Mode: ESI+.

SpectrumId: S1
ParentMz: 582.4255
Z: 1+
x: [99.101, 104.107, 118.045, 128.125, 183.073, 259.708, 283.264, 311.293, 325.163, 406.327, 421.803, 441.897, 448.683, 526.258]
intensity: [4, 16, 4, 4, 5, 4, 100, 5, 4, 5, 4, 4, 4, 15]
Unassigned. Retention 9.1 min.

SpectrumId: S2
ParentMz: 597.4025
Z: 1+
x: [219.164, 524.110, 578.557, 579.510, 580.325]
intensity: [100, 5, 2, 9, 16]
Unknown. Retention 9.3 min.

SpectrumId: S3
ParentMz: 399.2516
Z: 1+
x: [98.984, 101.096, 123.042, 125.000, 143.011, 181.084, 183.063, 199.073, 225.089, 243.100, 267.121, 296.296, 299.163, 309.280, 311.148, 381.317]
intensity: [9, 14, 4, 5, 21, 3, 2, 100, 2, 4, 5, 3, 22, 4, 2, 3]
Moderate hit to Tri(butoxyethyl)phosphate, CCCCOCCOP(=O)(OCCOCCCC)OCCOCCCC; C18H39O7P as [M+H]+. The formula is firmer than the structure. Belongs to Organic phosphoric acids and derivatives. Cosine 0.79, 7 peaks. Retention 9.3 min.

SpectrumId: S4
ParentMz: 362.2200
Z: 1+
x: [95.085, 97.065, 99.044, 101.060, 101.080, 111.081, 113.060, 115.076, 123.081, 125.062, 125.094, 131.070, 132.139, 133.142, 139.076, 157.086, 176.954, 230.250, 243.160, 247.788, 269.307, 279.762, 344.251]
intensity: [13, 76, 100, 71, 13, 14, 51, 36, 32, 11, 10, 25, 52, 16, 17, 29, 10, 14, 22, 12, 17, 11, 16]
Composition C17H32NO7+; not identified further. (p = 0.97). Retention 9.4 min.

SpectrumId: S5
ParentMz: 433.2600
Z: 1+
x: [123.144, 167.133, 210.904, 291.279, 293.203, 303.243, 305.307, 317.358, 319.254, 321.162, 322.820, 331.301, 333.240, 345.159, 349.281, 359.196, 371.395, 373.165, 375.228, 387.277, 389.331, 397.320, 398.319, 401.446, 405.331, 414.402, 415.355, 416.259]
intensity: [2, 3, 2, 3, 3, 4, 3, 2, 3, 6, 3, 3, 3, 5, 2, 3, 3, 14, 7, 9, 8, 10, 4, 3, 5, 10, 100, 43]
Not annotated. Retention 9.5 min.

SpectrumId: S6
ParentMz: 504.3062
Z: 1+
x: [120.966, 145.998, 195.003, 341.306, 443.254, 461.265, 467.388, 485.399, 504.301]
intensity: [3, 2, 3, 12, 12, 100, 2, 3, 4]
C23H48NO7P, seen as [M+Na]+: LPE 18:0. Belongs to lysophosphatidylethanolamine. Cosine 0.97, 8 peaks. Retention 9.5 min.

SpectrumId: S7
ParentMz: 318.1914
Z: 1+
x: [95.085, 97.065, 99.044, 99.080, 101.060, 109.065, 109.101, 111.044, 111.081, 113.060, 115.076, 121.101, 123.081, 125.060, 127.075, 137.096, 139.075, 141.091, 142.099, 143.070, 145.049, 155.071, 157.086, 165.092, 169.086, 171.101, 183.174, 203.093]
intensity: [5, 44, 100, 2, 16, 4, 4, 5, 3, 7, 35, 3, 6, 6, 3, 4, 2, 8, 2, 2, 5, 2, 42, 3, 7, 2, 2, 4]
Composition C15H28NO6+; not identified further. (p = 0.99). Retention 9.5 min.

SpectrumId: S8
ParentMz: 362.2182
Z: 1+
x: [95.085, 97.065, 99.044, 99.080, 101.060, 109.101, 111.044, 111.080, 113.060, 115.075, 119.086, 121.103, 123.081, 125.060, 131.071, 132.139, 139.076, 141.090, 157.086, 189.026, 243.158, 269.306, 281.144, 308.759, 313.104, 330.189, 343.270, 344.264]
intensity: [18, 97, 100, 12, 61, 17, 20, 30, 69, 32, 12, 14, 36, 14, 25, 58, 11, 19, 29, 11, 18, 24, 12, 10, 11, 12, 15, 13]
Composition C17H32NO7+; not identified further. (p = 0.97). Retention 9.6 min.

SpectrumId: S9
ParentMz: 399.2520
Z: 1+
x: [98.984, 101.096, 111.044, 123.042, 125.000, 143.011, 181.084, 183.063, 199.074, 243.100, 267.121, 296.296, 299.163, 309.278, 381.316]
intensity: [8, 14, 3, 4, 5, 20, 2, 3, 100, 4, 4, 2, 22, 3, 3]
[M+H]+ of C18H39O7P. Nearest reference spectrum Tri(butoxyethyl)phosphate, C(COP(=O)(OCCOCCCC)OCCOCCCC)OCCCC; the fit is partial, so an isomer is as likely. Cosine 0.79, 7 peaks. Retention 9.6 min.

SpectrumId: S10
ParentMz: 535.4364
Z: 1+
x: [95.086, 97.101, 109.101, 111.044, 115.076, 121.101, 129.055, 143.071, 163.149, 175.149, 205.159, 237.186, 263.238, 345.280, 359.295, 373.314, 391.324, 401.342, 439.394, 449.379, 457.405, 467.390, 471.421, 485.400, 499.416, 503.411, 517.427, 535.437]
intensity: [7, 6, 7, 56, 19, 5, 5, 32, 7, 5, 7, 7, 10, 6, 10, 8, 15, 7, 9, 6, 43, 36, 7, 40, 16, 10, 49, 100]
Best ion formula, uncertain: C33H59O5+. (p = 0.75). Retention 9.6 min.

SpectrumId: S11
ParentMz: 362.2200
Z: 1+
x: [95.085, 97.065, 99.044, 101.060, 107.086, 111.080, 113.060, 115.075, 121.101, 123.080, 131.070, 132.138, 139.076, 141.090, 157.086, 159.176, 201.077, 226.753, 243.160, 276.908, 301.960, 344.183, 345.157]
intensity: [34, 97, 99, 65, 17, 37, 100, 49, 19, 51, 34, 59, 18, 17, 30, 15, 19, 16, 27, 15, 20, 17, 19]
Composition C17H32NO7+; not identified further. (p = 0.97). Retention 9.8 min.

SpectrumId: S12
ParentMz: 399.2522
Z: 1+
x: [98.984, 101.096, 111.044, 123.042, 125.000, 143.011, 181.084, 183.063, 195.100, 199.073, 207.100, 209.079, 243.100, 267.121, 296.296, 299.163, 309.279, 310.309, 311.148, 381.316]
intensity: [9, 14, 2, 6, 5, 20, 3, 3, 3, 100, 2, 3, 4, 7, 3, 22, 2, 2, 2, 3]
Formula C18H39O7P, ion [M+H]+. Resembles Tri(butoxyethyl)phosphate (CCCCOCCOP(=O)(OCCOCCCC)OCCOCCCC) but not peak for peak; possibly an isomer. Class: Organic phosphoric acids and derivatives. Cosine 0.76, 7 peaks. Retention 9.8 min.

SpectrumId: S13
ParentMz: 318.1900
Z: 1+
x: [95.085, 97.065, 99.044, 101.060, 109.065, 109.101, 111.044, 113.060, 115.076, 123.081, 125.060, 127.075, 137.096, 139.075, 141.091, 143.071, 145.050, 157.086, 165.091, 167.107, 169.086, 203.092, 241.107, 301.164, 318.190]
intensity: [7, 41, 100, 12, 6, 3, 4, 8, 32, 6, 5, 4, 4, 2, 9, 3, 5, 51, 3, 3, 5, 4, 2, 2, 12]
Ion C15H28NO6+, likely [M+NH4]+ of C15H24O6; structure open. (p = 0.93). Retention 9.8 min.

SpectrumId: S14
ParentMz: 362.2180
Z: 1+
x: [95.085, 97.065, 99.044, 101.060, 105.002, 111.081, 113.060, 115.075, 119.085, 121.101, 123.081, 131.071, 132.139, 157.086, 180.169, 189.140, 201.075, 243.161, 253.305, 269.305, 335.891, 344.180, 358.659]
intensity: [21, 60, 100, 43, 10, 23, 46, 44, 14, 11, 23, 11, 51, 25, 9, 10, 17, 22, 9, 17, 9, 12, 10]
Composition C17H32NO7+; not identified further. (p = 0.97). Retention 10.0 min.

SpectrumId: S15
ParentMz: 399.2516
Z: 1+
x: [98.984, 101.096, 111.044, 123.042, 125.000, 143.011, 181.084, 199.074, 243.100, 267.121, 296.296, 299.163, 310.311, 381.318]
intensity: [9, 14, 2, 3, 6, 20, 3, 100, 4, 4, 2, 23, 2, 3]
Tentative: Tri(butoxyethyl)phosphate (C18H39O7P, [M+H]+), C(CC)COCCOP(=O)(OCCOCCCC)OCCOCCCC, or a close isomer. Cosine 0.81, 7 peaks. Retention 10.0 min.

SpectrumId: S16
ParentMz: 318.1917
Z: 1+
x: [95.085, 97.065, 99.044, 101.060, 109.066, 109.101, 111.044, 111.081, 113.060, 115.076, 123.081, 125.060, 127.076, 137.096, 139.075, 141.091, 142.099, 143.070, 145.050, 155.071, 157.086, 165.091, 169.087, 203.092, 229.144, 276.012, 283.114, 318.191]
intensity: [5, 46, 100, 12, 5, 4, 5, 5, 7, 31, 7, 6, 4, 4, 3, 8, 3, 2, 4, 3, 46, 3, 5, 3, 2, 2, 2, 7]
Ion C15H28NO6+, likely [M+NH4]+ of C15H24O6; structure open. (p = 0.93). Retention 10.0 min.

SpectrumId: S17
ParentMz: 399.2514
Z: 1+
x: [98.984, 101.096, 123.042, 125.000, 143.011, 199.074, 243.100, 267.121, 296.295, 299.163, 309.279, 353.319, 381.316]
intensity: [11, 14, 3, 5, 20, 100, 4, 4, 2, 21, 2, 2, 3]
Formula C18H39O7P, ion [M+H]+. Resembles Tri(butoxyethyl)phosphate (C(CC)COCCOP(=O)(OCCOCCCC)OCCOCCCC) but not peak for peak; possibly an isomer. Class: Organic acids and derivatives > Organic phosphoric acids and derivatives. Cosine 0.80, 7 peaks. Retention 10.1 min.

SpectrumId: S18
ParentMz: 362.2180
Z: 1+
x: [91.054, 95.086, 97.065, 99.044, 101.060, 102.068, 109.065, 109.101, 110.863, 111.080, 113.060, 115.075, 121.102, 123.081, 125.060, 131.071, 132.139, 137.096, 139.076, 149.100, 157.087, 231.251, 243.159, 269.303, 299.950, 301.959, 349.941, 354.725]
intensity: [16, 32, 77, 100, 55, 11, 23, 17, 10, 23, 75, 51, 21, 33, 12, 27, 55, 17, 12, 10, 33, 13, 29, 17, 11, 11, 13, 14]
Composition C17H32NO7+; not identified further. (p = 0.97). Retention 10.1 min.

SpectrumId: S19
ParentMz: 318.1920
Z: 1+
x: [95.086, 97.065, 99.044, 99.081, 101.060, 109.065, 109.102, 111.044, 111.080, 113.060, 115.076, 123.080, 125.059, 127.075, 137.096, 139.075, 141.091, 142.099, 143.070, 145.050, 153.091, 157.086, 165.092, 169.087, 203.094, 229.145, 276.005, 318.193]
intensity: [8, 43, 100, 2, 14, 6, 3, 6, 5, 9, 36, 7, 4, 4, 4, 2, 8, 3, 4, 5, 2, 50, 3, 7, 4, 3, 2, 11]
Ion C15H28NO6+, likely [M+NH4]+ of C15H24O6; structure open. (p = 0.93). Retention 10.2 min.

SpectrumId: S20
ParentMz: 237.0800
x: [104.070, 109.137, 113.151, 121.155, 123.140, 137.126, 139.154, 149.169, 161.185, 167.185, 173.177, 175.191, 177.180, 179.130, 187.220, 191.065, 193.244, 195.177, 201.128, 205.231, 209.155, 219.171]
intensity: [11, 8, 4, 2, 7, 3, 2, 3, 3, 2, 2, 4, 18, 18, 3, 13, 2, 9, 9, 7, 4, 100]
Not annotated. Retention 10.2 min.

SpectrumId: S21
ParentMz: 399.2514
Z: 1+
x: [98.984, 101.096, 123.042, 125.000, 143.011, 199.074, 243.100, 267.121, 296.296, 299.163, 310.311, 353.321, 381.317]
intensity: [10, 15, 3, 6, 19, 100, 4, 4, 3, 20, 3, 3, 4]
Level 3: C18H39O7P | [M+H]+ | Tri(butoxyethyl)phosphate or isomer | CCCCOCCOP(=O)(OCCOCCCC)OCCOCCCC. Class: Organic phosphoric acids and derivatives. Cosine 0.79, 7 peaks. Retention 10.3 min.

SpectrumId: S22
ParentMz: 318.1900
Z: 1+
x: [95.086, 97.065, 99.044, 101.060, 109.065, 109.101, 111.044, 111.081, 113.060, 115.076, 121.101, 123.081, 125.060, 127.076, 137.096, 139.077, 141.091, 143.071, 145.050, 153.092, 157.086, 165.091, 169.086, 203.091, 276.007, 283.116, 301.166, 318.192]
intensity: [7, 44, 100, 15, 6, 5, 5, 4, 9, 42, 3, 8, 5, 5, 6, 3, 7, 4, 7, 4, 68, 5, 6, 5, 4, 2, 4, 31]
Ion C15H28NO6+, likely [M+NH4]+ of C15H24O6; structure open. (p = 0.93). Retention 10.3 min.

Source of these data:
Mass spectrometer: LTQ Velos ETD
Study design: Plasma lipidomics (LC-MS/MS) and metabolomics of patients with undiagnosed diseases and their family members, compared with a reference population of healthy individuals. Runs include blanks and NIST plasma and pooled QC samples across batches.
Run type: pooled QC
Method: LC-MS/MS lipidomics, positive mode
Study: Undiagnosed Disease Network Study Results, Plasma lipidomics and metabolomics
